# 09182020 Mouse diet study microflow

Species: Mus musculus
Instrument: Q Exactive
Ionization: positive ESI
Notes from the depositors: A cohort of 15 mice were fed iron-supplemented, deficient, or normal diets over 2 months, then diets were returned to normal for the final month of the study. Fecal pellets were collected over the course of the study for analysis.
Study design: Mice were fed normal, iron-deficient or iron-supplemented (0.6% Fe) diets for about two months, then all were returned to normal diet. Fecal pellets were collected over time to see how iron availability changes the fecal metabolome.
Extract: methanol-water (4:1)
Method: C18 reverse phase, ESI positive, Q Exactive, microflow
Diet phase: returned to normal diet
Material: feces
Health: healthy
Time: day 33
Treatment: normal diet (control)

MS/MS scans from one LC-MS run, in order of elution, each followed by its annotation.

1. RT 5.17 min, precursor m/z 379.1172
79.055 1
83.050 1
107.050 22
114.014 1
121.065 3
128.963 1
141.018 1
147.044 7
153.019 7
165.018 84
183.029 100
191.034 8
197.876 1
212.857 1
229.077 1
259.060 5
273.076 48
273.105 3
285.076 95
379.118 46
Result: Composition C22H19O6+; not identified further. Likely class: Diarylheptanoids. Estimated probability 1.00.

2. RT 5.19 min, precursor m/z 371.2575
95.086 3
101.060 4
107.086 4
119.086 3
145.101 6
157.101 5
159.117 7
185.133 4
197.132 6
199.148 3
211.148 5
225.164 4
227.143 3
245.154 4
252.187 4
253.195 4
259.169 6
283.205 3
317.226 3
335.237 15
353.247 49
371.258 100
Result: Fragment formulas: 353.247 C24H33O2+, 335.237 C24H31O+, 159.117 C12H15+. Composition C24H35O3+; not identified further. Likely class: Steroids and steroid derivatives. Estimated probability 1.00.

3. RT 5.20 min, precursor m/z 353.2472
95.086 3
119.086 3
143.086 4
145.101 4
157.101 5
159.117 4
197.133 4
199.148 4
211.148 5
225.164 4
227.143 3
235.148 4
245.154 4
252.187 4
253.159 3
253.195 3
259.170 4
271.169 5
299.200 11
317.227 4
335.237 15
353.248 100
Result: Composition C24H33O2+; not identified further. Likely class: Steroids and steroid derivatives. Estimated probability 0.94.

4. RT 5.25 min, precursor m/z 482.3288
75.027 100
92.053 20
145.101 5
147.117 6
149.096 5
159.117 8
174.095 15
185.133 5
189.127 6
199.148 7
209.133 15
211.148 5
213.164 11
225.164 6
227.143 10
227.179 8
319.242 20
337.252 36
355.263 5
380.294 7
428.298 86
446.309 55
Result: C27H48NO4S+; most likely C27H47NO4S as [M+H]+. No structure assigned. Likely class: Steroids and steroid derivatives. Estimated probability 0.97.
Structure candidates for C27H47NO4S [M+H]+, most likely first: CSCCNC(=O)CCC(C)C1CCC2C3C(O)CC4CC(O)CCC4(C)C3CC(O)C12C: 0.45; CSCCNC(=O)CCC(C)C1CCC2C3C(O)C(O)C4CC(O)CCC4(C)C3CCC12C: 0.14; CSCCNC(=O)CCC(C)C1C(O)CC2C3C(O)CC4CC(O)CCC4(C)C3CCC21C (in silico): 0.03; none of these: 0.38

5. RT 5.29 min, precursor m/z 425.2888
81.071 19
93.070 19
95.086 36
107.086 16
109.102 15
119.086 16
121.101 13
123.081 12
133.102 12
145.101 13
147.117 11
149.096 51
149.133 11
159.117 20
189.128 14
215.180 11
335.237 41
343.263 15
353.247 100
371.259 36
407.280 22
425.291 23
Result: Main product ions: 407.280 C24H39O5+, 371.259 C24H35O3+, 353.247 C24H33O2+, 335.237 C24H31O+, 149.096 C10H13O+, 95.086 C7H11+. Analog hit: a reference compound | CC(CCC(=O)O)C1CCC2C3C(=O)C(O)C4CC(O)CCC4(C)C3CCC12C | [M+H]+ | delta +18.0106 | +H2O. Ion formula C24H41O6+. Reads as water added: a hydrated form, or a less dehydrated ion of the same compound. The formula is firmer than the structure.

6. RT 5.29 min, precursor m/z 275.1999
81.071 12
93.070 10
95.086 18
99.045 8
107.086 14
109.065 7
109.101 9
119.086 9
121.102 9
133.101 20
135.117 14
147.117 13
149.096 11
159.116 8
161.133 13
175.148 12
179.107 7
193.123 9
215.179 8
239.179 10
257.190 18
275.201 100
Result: Composition C18H27O2+; not identified further. Estimated probability 0.99.

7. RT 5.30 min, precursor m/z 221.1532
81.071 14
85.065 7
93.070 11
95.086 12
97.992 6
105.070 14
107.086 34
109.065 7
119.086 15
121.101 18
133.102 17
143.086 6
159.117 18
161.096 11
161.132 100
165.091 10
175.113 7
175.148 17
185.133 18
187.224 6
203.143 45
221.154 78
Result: Composition C14H21O2+; not identified further. Estimated probability 1.00.

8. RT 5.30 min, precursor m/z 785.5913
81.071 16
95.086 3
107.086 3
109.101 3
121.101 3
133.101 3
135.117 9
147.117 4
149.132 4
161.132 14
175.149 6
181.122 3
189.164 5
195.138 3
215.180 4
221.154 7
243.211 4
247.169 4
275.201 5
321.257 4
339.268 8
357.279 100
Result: Assigned ions: 357.279 C24H37O2+, 221.154 C14H21O2+, 175.149 C13H19+, 161.132 C12H17+, 135.117 C10H15+, 81.071 C6H9+. Composition C48H81O8+; not identified further. Likely class: Steroids and steroid derivatives. Estimated probability 1.00.
Structure candidates for C24H40O4 [2M+H]+, most likely first: Hyodeoxycholic acid, CC(CCC(=O)O)C1CCC2C3CC(O)C4CC(O)CCC4(C)C3CCC12C: 0.30; ChenoDeoxyCholic acid, CC(CCC(=O)O)C1CCC2C3C(O)CC4CC(O)CCC4(C)C3CCC12C: 0.12; CC(CCC(=O)O)C1CCC2C3CCC4CC(O)CCC4(C)C3C(O)CC12C: 0.04; none of these: 0.54
